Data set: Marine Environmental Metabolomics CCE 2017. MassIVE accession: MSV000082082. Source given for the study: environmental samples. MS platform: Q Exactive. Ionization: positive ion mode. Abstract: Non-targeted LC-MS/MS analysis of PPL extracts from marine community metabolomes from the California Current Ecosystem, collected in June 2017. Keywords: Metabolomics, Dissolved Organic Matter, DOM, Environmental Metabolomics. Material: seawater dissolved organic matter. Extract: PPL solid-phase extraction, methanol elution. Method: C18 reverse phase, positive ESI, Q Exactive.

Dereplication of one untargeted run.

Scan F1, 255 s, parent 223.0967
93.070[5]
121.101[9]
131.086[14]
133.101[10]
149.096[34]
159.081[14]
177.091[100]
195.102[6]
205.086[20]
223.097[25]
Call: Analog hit: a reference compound | CC(C(=O)O)=C1CCC2(C)CCC(=O)C(C)C2C1=O | [M+H]+ | delta -42.0470 | -C3H6. Ion C12H15O4+, neutral C12H14O4. The link is tentative.
Peak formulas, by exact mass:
  223.097 C12H15O4+ precursor
  205.086 C12H13O3+ loss of H2O
  195.102 C11H15O3+ loss of CO
  177.091 C11H13O2+ loss of CH2O2
  159.081 C11H11O+ loss of CH2O2 + H2O
  149.096 C10H13O+ loss of C2H2O3
  133.101 C10H13+ loss of C2H2O4
  131.086 C10H11+ loss of C2H4O4
  121.101 C9H13+
  93.070 C7H9+

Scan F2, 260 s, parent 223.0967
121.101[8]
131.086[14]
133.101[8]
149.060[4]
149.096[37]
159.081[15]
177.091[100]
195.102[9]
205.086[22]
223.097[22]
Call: Level 3: related to the [M+H]+ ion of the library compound, CC(C(=O)O)=C1CCC2(C)CCC(=O)C(C)C2C1=O, with -C3H6 (-42.0470 Da). Formula C12H14O4, [M+H]+. Treat the relationship as a lead only.
Peak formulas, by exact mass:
  223.097 C12H15O4+ precursor
  205.086 C12H13O3+ loss of H2O
  195.102 C11H15O3+ loss of CO
  177.091 C11H13O2+ loss of CH2O2
  159.081 C11H11O+ loss of CH2O2 + H2O
  149.096 C10H13O+ loss of C2H2O3
  149.060 C9H9O2+ loss of C3H6O2
  133.101 C10H13+ loss of C2H2O4
  131.086 C10H11+ loss of C2H4O4
  121.101 C9H13+

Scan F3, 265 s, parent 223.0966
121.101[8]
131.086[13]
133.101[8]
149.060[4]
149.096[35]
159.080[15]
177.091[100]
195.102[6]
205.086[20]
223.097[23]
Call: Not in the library, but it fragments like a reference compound (CC(C(=O)O)=C1CCC2(C)CCC(=O)C(C)C2C1=O) offset by -42.0470 = -C3H6. Likely C12H14O4, observed as [M+H]+. The formula is firmer than the structure.
Peak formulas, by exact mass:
  223.097 C12H15O4+ precursor
  205.086 C12H13O3+ loss of H2O
  195.102 C11H15O3+ loss of CO
  177.091 C11H13O2+ loss of CH2O2
  159.080 C11H11O+ loss of CH2O2 + H2O
  149.096 C10H13O+ loss of C2H2O3
  149.060 C9H9O2+ loss of C3H6O2
  133.101 C10H13+ loss of C2H2O4
  131.086 C10H11+ loss of C2H4O4
  121.101 C9H13+

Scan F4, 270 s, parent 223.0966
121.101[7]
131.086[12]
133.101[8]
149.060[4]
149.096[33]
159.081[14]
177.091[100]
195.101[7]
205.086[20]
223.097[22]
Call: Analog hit: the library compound | CC(C(=O)O)=C1CCC2(C)CCC(=O)C(C)C2C1=O | [M+H]+ | delta -42.0470 | -C3H6. That gives C12H14O4 ([M+H]+). The formula is firmer than the structure.
Peak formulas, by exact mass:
  223.097 C12H15O4+ precursor
  205.086 C12H13O3+ loss of H2O
  195.101 C11H15O3+ loss of CO
  177.091 C11H13O2+ loss of CH2O2
  159.081 C11H11O+ loss of CH2O2 + H2O
  149.096 C10H13O+ loss of C2H2O3
  149.060 C9H9O2+ loss of C3H6O2
  133.101 C10H13+ loss of C2H2O4
  131.086 C10H11+ loss of C2H4O4
  121.101 C9H13+

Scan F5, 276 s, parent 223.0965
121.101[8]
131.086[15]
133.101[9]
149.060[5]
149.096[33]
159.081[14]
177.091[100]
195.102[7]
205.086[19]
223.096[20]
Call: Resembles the [M+H]+ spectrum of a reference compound (CC(C(=O)O)=C1CCC2(C)CCC(=O)C(C)C2C1=O, m/z 265.1434); the precursor differs by -C3H6. So [M+H]+ of C12H14O4. Treat the relationship as a lead only.
Peak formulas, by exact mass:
  223.096 C12H15O4+ precursor
  205.086 C12H13O3+ loss of H2O
  195.102 C11H15O3+ loss of CO
  177.091 C11H13O2+ loss of CH2O2
  159.081 C11H11O+ loss of CH2O2 + H2O
  149.096 C10H13O+ loss of C2H2O3
  149.060 C9H9O2+ loss of C3H6O2
  133.101 C10H13+ loss of C2H2O4
  131.086 C10H11+ loss of C2H4O4
  121.101 C9H13+

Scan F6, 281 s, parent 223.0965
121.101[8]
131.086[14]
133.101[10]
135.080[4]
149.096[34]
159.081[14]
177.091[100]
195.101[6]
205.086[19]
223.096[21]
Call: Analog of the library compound (CC(C(=O)O)=C1CCC2(C)CCC(=O)C(C)C2C1=O); mass difference -42.0470, -C3H6. So [M+H]+ of C12H14O4. The scaffold is a hypothesis.
Peak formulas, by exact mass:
  223.096 C12H15O4+ precursor
  205.086 C12H13O3+ loss of H2O
  195.101 C11H15O3+ loss of CO
  177.091 C11H13O2+ loss of CH2O2
  159.081 C11H11O+ loss of CH2O2 + H2O
  149.096 C10H13O+ loss of C2H2O3
  135.080 C9H11O+ loss of C3H4O3
  133.101 C10H13+ loss of C2H2O4
  131.086 C10H11+ loss of C2H4O4
  121.101 C9H13+

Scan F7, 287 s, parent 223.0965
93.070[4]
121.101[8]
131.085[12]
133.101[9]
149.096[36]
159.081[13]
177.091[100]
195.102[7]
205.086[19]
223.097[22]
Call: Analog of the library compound (CC(C(=O)O)=C1CCC2(C)CCC(=O)C(C)C2C1=O); mass difference -42.0470, -C3H6. That gives C12H14O4 ([M+H]+). The formula is firmer than the structure.
Peak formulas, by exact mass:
  223.097 C12H15O4+ precursor
  205.086 C12H13O3+ loss of H2O
  195.102 C11H15O3+ loss of CO
  177.091 C11H13O2+ loss of CH2O2
  159.081 C11H11O+ loss of CH2O2 + H2O
  149.096 C10H13O+ loss of C2H2O3
  133.101 C10H13+ loss of C2H2O4
  131.085 C10H11+ loss of C2H4O4
  121.101 C9H13+
  93.070 C7H9+

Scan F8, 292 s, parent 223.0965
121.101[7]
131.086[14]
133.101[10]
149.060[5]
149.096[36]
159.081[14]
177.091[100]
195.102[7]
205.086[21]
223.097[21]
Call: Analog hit: a known compound | CC(C(=O)O)=C1CCC2(C)CCC(=O)C(C)C2C1=O | [M+H]+ | delta -42.0470 | -C3H6. Likely C12H14O4, observed as [M+H]+. The link is tentative.
Peak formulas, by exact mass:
  223.097 C12H15O4+ precursor
  205.086 C12H13O3+ loss of H2O
  195.102 C11H15O3+ loss of CO
  177.091 C11H13O2+ loss of CH2O2
  159.081 C11H11O+ loss of CH2O2 + H2O
  149.096 C10H13O+ loss of C2H2O3
  149.060 C9H9O2+ loss of C3H6O2
  133.101 C10H13+ loss of C2H2O4
  131.086 C10H11+ loss of C2H4O4
  121.101 C9H13+

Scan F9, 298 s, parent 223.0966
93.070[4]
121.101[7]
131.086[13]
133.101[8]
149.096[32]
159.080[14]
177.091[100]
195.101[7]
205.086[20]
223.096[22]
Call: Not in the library, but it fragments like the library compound (CC(C(=O)O)=C1CCC2(C)CCC(=O)C(C)C2C1=O) offset by -42.0470 = -C3H6. Formula C12H14O4, [M+H]+. The scaffold is a hypothesis.
Peak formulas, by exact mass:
  223.096 C12H15O4+ precursor
  205.086 C12H13O3+ loss of H2O
  195.101 C11H15O3+ loss of CO
  177.091 C11H13O2+ loss of CH2O2
  159.080 C11H11O+ loss of CH2O2 + H2O
  149.096 C10H13O+ loss of C2H2O3
  133.101 C10H13+ loss of C2H2O4
  131.086 C10H11+ loss of C2H4O4
  121.101 C9H13+
  93.070 C7H9+

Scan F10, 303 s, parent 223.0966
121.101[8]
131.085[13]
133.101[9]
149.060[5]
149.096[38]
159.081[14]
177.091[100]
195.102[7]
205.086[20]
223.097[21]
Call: Level 3: related to the [M+H]+ ion of a known compound, CC(C(=O)O)=C1CCC2(C)CCC(=O)C(C)C2C1=O, with -C3H6 (-42.0470 Da). So [M+H]+ of C12H14O4. The scaffold is a hypothesis.
Peak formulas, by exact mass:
  223.097 C12H15O4+ precursor
  205.086 C12H13O3+ loss of H2O
  195.102 C11H15O3+ loss of CO
  177.091 C11H13O2+ loss of CH2O2
  159.081 C11H11O+ loss of CH2O2 + H2O
  149.096 C10H13O+ loss of C2H2O3
  149.060 C9H9O2+ loss of C3H6O2
  133.101 C10H13+ loss of C2H2O4
  131.085 C10H11+ loss of C2H4O4
  121.101 C9H13+

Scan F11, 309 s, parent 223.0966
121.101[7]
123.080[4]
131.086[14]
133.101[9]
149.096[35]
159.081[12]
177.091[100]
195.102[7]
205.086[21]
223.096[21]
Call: Level 3: related to the [M+H]+ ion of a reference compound, CC(C(=O)O)=C1CCC2(C)CCC(=O)C(C)C2C1=O, with -C3H6 (-42.0470 Da). So [M+H]+ of C12H14O4. The scaffold is a hypothesis.
Peak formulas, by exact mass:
  223.096 C12H15O4+ precursor
  205.086 C12H13O3+ loss of H2O
  195.102 C11H15O3+ loss of CO
  177.091 C11H13O2+ loss of CH2O2
  159.081 C11H11O+ loss of CH2O2 + H2O
  149.096 C10H13O+ loss of C2H2O3
  133.101 C10H13+ loss of C2H2O4
  131.086 C10H11+ loss of C2H4O4
  123.080 C8H11O+
  121.101 C9H13+

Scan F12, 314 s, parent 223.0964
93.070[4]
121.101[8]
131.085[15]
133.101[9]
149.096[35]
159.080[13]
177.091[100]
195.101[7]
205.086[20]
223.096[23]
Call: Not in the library, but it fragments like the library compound (CC(C(=O)O)=C1CCC2(C)CCC(=O)C(C)C2C1=O) offset by -42.0470 = -C3H6. That gives C12H14O4 ([M+H]+). Treat the relationship as a lead only.
Peak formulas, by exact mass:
  223.096 C12H15O4+ precursor
  205.086 C12H13O3+ loss of H2O
  195.101 C11H15O3+ loss of CO
  177.091 C11H13O2+ loss of CH2O2
  159.080 C11H11O+ loss of CH2O2 + H2O
  149.096 C10H13O+ loss of C2H2O3
  133.101 C10H13+ loss of C2H2O4
  131.085 C10H11+ loss of C2H4O4
  121.101 C9H13+
  93.070 C7H9+

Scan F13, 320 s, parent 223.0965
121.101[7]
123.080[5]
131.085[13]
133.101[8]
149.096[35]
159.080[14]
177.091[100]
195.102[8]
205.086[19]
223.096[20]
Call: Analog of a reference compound (CC(C(=O)O)=C1CCC2(C)CCC(=O)C(C)C2C1=O); mass difference -42.0470, -C3H6. That gives C12H14O4 ([M+H]+). The scaffold is a hypothesis.
Peak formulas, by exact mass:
  223.096 C12H15O4+ precursor
  205.086 C12H13O3+ loss of H2O
  195.102 C11H15O3+ loss of CO
  177.091 C11H13O2+ loss of CH2O2
  159.080 C11H11O+ loss of CH2O2 + H2O
  149.096 C10H13O+ loss of C2H2O3
  133.101 C10H13+ loss of C2H2O4
  131.085 C10H11+ loss of C2H4O4
  123.080 C8H11O+
  121.101 C9H13+

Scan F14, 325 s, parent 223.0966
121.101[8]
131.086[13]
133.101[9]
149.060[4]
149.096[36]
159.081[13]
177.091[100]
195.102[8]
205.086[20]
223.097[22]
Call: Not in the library, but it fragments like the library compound (CC(C(=O)O)=C1CCC2(C)CCC(=O)C(C)C2C1=O) offset by -42.0470 = -C3H6. Likely C12H14O4, observed as [M+H]+. The scaffold is a hypothesis.
Peak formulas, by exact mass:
  223.097 C12H15O4+ precursor
  205.086 C12H13O3+ loss of H2O
  195.102 C11H15O3+ loss of CO
  177.091 C11H13O2+ loss of CH2O2
  159.081 C11H11O+ loss of CH2O2 + H2O
  149.096 C10H13O+ loss of C2H2O3
  149.060 C9H9O2+ loss of C3H6O2
  133.101 C10H13+ loss of C2H2O4
  131.086 C10H11+ loss of C2H4O4
  121.101 C9H13+

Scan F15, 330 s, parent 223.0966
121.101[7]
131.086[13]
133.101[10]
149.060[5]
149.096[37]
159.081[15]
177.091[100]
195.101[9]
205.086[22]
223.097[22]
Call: Level 3: related to the [M+H]+ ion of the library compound, CC(C(=O)O)=C1CCC2(C)CCC(=O)C(C)C2C1=O, with -C3H6 (-42.0470 Da). Ion C12H15O4+, neutral C12H14O4. The link is tentative.
Peak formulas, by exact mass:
  223.097 C12H15O4+ precursor
  205.086 C12H13O3+ loss of H2O
  195.101 C11H15O3+ loss of CO
  177.091 C11H13O2+ loss of CH2O2
  159.081 C11H11O+ loss of CH2O2 + H2O
  149.096 C10H13O+ loss of C2H2O3
  149.060 C9H9O2+ loss of C3H6O2
  133.101 C10H13+ loss of C2H2O4
  131.086 C10H11+ loss of C2H4O4
  121.101 C9H13+

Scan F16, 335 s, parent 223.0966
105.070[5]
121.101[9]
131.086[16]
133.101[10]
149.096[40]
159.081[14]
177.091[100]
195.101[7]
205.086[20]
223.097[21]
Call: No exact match. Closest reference: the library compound, CC(C(=O)O)=C1CCC2(C)CCC(=O)C(C)C2C1=O ([M+H]+ 265.1434), shifted by -42.0470 (-C3H6). Ion C12H15O4+, neutral C12H14O4. The scaffold is a hypothesis.
Peak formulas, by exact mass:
  223.097 C12H15O4+ precursor
  205.086 C12H13O3+ loss of H2O
  195.101 C11H15O3+ loss of CO
  177.091 C11H13O2+ loss of CH2O2
  159.081 C11H11O+ loss of CH2O2 + H2O
  149.096 C10H13O+ loss of C2H2O3
  133.101 C10H13+ loss of C2H2O4
  131.086 C10H11+ loss of C2H4O4
  121.101 C9H13+
  105.070 C8H9+

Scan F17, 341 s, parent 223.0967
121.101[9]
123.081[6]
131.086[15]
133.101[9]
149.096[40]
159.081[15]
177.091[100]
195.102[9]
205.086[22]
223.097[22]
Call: Likely formula C12H14O4 ([M+H]+, ion C12H15O4+).
Peak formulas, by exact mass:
  223.097 C12H15O4+ precursor
  205.086 C12H13O3+ loss of H2O
  195.102 C11H15O3+ loss of CO
  177.091 C11H13O2+ loss of CH2O2
  159.081 C11H11O+ loss of CH2O2 + H2O
  149.096 C10H13O+ loss of C2H2O3
  133.101 C10H13+ loss of C2H2O4
  131.086 C10H11+ loss of C2H4O4
  123.081 C8H11O+
  121.101 C9H13+

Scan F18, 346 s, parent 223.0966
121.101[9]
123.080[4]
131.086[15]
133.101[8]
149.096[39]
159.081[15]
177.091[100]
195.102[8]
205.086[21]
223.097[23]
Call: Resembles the [M+H]+ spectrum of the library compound (CC(C(=O)O)=C1CCC2(C)CCC(=O)C(C)C2C1=O, m/z 265.1434); the precursor differs by -C3H6. Likely C12H14O4, observed as [M+H]+. The formula is firmer than the structure.
Peak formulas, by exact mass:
  223.097 C12H15O4+ precursor
  205.086 C12H13O3+ loss of H2O
  195.102 C11H15O3+ loss of CO
  177.091 C11H13O2+ loss of CH2O2
  159.081 C11H11O+ loss of CH2O2 + H2O
  149.096 C10H13O+ loss of C2H2O3
  133.101 C10H13+ loss of C2H2O4
  131.086 C10H11+ loss of C2H4O4
  123.080 C8H11O+
  121.101 C9H13+

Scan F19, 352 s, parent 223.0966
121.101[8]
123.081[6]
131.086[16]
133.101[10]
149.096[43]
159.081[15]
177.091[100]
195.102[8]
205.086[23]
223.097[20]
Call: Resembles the [M+H]+ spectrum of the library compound (CC(C(=O)O)=C1CCC2(C)CCC(=O)C(C)C2C1=O, m/z 265.1434); the precursor differs by -C3H6. That gives C12H14O4 ([M+H]+). The link is tentative.
Peak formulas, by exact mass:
  223.097 C12H15O4+ precursor
  205.086 C12H13O3+ loss of H2O
  195.102 C11H15O3+ loss of CO
  177.091 C11H13O2+ loss of CH2O2
  159.081 C11H11O+ loss of CH2O2 + H2O
  149.096 C10H13O+ loss of C2H2O3
  133.101 C10H13+ loss of C2H2O4
  131.086 C10H11+ loss of C2H4O4
  123.081 C8H11O+
  121.101 C9H13+

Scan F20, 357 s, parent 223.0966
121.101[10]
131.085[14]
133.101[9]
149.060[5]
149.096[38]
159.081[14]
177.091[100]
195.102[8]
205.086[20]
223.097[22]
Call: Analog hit: a known compound | CC(C(=O)O)=C1CCC2(C)CCC(=O)C(C)C2C1=O | [M+H]+ | delta -42.0470 | -C3H6. Formula C12H14O4, [M+H]+. The formula is firmer than the structure.
Peak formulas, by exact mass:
  223.097 C12H15O4+ precursor
  205.086 C12H13O3+ loss of H2O
  195.102 C11H15O3+ loss of CO
  177.091 C11H13O2+ loss of CH2O2
  159.081 C11H11O+ loss of CH2O2 + H2O
  149.096 C10H13O+ loss of C2H2O3
  149.060 C9H9O2+ loss of C3H6O2
  133.101 C10H13+ loss of C2H2O4
  131.085 C10H11+ loss of C2H4O4
  121.101 C9H13+

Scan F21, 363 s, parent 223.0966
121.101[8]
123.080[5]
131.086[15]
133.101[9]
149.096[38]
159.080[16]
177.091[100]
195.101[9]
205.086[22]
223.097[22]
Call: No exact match. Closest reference: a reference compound, CC(C(=O)O)=C1CCC2(C)CCC(=O)C(C)C2C1=O ([M+H]+ 265.1434), shifted by -42.0470 (-C3H6). Formula C12H14O4, [M+H]+. The scaffold is a hypothesis.
Peak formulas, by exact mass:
  223.097 C12H15O4+ precursor
  205.086 C12H13O3+ loss of H2O
  195.101 C11H15O3+ loss of CO
  177.091 C11H13O2+ loss of CH2O2
  159.080 C11H11O+ loss of CH2O2 + H2O
  149.096 C10H13O+ loss of C2H2O3
  133.101 C10H13+ loss of C2H2O4
  131.086 C10H11+ loss of C2H4O4
  123.080 C8H11O+
  121.101 C9H13+

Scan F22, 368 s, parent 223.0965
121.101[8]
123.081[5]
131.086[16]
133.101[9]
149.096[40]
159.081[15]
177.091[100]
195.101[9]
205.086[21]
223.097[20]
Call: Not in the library, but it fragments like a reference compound (CC(C(=O)O)=C1CCC2(C)CCC(=O)C(C)C2C1=O) offset by -42.0470 = -C3H6. So [M+H]+ of C12H14O4. The formula is firmer than the structure.
Peak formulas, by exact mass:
  223.097 C12H15O4+ precursor
  205.086 C12H13O3+ loss of H2O
  195.101 C11H15O3+ loss of CO
  177.091 C11H13O2+ loss of CH2O2
  159.081 C11H11O+ loss of CH2O2 + H2O
  149.096 C10H13O+ loss of C2H2O3
  133.101 C10H13+ loss of C2H2O4
  131.086 C10H11+ loss of C2H4O4
  123.081 C8H11O+
  121.101 C9H13+

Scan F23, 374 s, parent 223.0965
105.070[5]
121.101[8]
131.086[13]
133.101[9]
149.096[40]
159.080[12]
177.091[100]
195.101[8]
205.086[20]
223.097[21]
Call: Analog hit: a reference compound | CC(C(=O)O)=C1CCC2(C)CCC(=O)C(C)C2C1=O | [M+H]+ | delta -42.0470 | -C3H6. That gives C12H14O4 ([M+H]+). Treat the relationship as a lead only.
Peak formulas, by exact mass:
  223.097 C12H15O4+ precursor
  205.086 C12H13O3+ loss of H2O
  195.101 C11H15O3+ loss of CO
  177.091 C11H13O2+ loss of CH2O2
  159.080 C11H11O+ loss of CH2O2 + H2O
  149.096 C10H13O+ loss of C2H2O3
  133.101 C10H13+ loss of C2H2O4
  131.086 C10H11+ loss of C2H4O4
  121.101 C9H13+
  105.070 C8H9+

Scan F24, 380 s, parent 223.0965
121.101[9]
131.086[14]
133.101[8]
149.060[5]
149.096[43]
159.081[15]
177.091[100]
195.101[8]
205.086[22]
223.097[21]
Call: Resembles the [M+H]+ spectrum of a known compound (CC(C(=O)O)=C1CCC2(C)CCC(=O)C(C)C2C1=O, m/z 265.1434); the precursor differs by -C3H6. That gives C12H14O4 ([M+H]+). The link is tentative.
Peak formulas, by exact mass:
  223.097 C12H15O4+ precursor
  205.086 C12H13O3+ loss of H2O
  195.101 C11H15O3+ loss of CO
  177.091 C11H13O2+ loss of CH2O2
  159.081 C11H11O+ loss of CH2O2 + H2O
  149.096 C10H13O+ loss of C2H2O3
  149.060 C9H9O2+ loss of C3H6O2
  133.101 C10H13+ loss of C2H2O4
  131.086 C10H11+ loss of C2H4O4
  121.101 C9H13+

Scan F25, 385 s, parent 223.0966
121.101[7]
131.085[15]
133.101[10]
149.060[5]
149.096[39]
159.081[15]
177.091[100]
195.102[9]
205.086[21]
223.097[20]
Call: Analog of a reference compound (CC(C(=O)O)=C1CCC2(C)CCC(=O)C(C)C2C1=O); mass difference -42.0470, -C3H6. Formula C12H14O4, [M+H]+. Treat the relationship as a lead only.
Peak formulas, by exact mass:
  223.097 C12H15O4+ precursor
  205.086 C12H13O3+ loss of H2O
  195.102 C11H15O3+ loss of CO
  177.091 C11H13O2+ loss of CH2O2
  159.081 C11H11O+ loss of CH2O2 + H2O
  149.096 C10H13O+ loss of C2H2O3
  149.060 C9H9O2+ loss of C3H6O2
  133.101 C10H13+ loss of C2H2O4
  131.085 C10H11+ loss of C2H4O4
  121.101 C9H13+

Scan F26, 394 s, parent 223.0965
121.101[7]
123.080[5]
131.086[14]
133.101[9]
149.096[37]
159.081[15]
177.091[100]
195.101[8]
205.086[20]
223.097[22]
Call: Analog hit: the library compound | CC(C(=O)O)=C1CCC2(C)CCC(=O)C(C)C2C1=O | [M+H]+ | delta -42.0470 | -C3H6. Formula C12H14O4, [M+H]+. The link is tentative.
Peak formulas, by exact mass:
  223.097 C12H15O4+ precursor
  205.086 C12H13O3+ loss of H2O
  195.101 C11H15O3+ loss of CO
  177.091 C11H13O2+ loss of CH2O2
  159.081 C11H11O+ loss of CH2O2 + H2O
  149.096 C10H13O+ loss of C2H2O3
  133.101 C10H13+ loss of C2H2O4
  131.086 C10H11+ loss of C2H4O4
  123.080 C8H11O+
  121.101 C9H13+

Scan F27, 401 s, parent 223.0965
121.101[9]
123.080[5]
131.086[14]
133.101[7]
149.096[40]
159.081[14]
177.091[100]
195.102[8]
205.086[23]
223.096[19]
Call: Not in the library, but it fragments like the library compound (CC(C(=O)O)=C1CCC2(C)CCC(=O)C(C)C2C1=O) offset by -42.0470 = -C3H6. Formula C12H14O4, [M+H]+. The link is tentative.
Peak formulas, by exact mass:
  223.096 C12H15O4+ precursor
  205.086 C12H13O3+ loss of H2O
  195.102 C11H15O3+ loss of CO
  177.091 C11H13O2+ loss of CH2O2
  159.081 C11H11O+ loss of CH2O2 + H2O
  149.096 C10H13O+ loss of C2H2O3
  133.101 C10H13+ loss of C2H2O4
  131.086 C10H11+ loss of C2H4O4
  123.080 C8H11O+
  121.101 C9H13+

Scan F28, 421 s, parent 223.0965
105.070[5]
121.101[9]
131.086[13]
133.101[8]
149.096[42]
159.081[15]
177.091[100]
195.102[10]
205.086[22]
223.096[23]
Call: Level 3: related to the [M+H]+ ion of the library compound, CC(C(=O)O)=C1CCC2(C)CCC(=O)C(C)C2C1=O, with -C3H6 (-42.0470 Da). So [M+H]+ of C12H14O4. Treat the relationship as a lead only.
Peak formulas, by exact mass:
  223.096 C12H15O4+ precursor
  205.086 C12H13O3+ loss of H2O
  195.102 C11H15O3+ loss of CO
  177.091 C11H13O2+ loss of CH2O2
  159.081 C11H11O+ loss of CH2O2 + H2O
  149.096 C10H13O+ loss of C2H2O3
  133.101 C10H13+ loss of C2H2O4
  131.086 C10H11+ loss of C2H4O4
  121.101 C9H13+
  105.070 C8H9+

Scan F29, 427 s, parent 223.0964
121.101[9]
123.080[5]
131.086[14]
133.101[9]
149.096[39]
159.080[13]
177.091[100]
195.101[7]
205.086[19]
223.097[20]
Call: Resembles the [M+H]+ spectrum of a known compound (CC(C(=O)O)=C1CCC2(C)CCC(=O)C(C)C2C1=O, m/z 265.1434); the precursor differs by -C3H6. Likely C12H14O4, observed as [M+H]+. The scaffold is a hypothesis.
Peak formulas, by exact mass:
  223.097 C12H15O4+ precursor
  205.086 C12H13O3+ loss of H2O
  195.101 C11H15O3+ loss of CO
  177.091 C11H13O2+ loss of CH2O2
  159.080 C11H11O+ loss of CH2O2 + H2O
  149.096 C10H13O+ loss of C2H2O3
  133.101 C10H13+ loss of C2H2O4
  131.086 C10H11+ loss of C2H4O4
  123.080 C8H11O+
  121.101 C9H13+

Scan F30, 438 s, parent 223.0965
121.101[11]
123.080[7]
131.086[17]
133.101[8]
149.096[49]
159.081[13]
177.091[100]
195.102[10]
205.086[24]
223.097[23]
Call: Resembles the [M+H]+ spectrum of a known compound (CC(C(=O)O)=C1CCC2(C)CCC(=O)C(C)C2C1=O, m/z 265.1434); the precursor differs by -C3H6. That gives C12H14O4 ([M+H]+). The formula is firmer than the structure.
Peak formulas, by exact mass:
  223.097 C12H15O4+ precursor
  205.086 C12H13O3+ loss of H2O
  195.102 C11H15O3+ loss of CO
  177.091 C11H13O2+ loss of CH2O2
  159.081 C11H11O+ loss of CH2O2 + H2O
  149.096 C10H13O+ loss of C2H2O3
  133.101 C10H13+ loss of C2H2O4
  131.086 C10H11+ loss of C2H4O4
  123.080 C8H11O+
  121.101 C9H13+

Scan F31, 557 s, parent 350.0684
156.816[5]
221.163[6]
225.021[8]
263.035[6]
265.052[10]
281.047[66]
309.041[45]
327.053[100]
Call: Unknown.

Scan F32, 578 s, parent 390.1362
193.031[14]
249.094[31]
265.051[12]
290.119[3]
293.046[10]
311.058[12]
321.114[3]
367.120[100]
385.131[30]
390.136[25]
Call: Unassigned.

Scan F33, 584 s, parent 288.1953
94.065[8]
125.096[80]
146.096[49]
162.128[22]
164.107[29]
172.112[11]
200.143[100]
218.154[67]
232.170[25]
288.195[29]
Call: Composition C18H26NO2+; not identified further.
Peak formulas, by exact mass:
  288.195 C18H26NO2+ precursor
  232.170 C15H22NO+ loss of C3H4O
  218.154 C14H20NO+ loss of C4H6O
  200.143 C14H18N+ loss of C4H8O2
  172.112 C12H14N+
  164.107 C10H14NO+
  162.128 C11H16N+
  146.096 C10H12N+
  125.096 C8H13O+
  94.065 C6H8N+

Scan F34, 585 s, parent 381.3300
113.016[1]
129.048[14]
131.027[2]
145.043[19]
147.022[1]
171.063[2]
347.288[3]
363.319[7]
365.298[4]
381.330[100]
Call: Unassigned.

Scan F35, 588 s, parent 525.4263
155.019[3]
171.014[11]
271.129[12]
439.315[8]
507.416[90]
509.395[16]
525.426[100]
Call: Formula C30H56N2O5 ([M+H]+), rings plus double bonds: 4. No structure assigned.
Peak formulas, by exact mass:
  525.426 C30H57N2O5+ precursor
  509.395 C29H53N2O5+ loss of CH4
  507.416 C30H55N2O4+ loss of H2O
  439.315 C24H43N2O5+ loss of C6H14
  271.129 C12H19N2O5+

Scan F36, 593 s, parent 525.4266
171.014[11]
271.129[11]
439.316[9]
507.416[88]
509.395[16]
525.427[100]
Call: Best formula C30H56N2O5 as [M+H]+; not identified further.
Peak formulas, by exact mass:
  525.427 C30H57N2O5+ precursor
  509.395 C29H53N2O5+ loss of CH4
  507.416 C30H55N2O4+ loss of H2O
  439.316 C24H43N2O5+ loss of C6H14
  271.129 C12H19N2O5+

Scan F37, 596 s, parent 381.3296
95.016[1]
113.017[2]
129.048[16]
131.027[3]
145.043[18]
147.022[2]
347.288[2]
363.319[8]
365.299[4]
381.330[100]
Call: Not annotated.

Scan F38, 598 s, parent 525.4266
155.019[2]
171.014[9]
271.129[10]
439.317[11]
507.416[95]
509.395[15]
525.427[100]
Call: Formula only (level 4): C30H56N2O5, [M+H]+.
Peak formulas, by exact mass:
  525.427 C30H57N2O5+ precursor
  509.395 C29H53N2O5+ loss of CH4
  507.416 C30H55N2O4+ loss of H2O
  439.317 C24H43N2O5+ loss of C6H14
  271.129 C12H19N2O5+
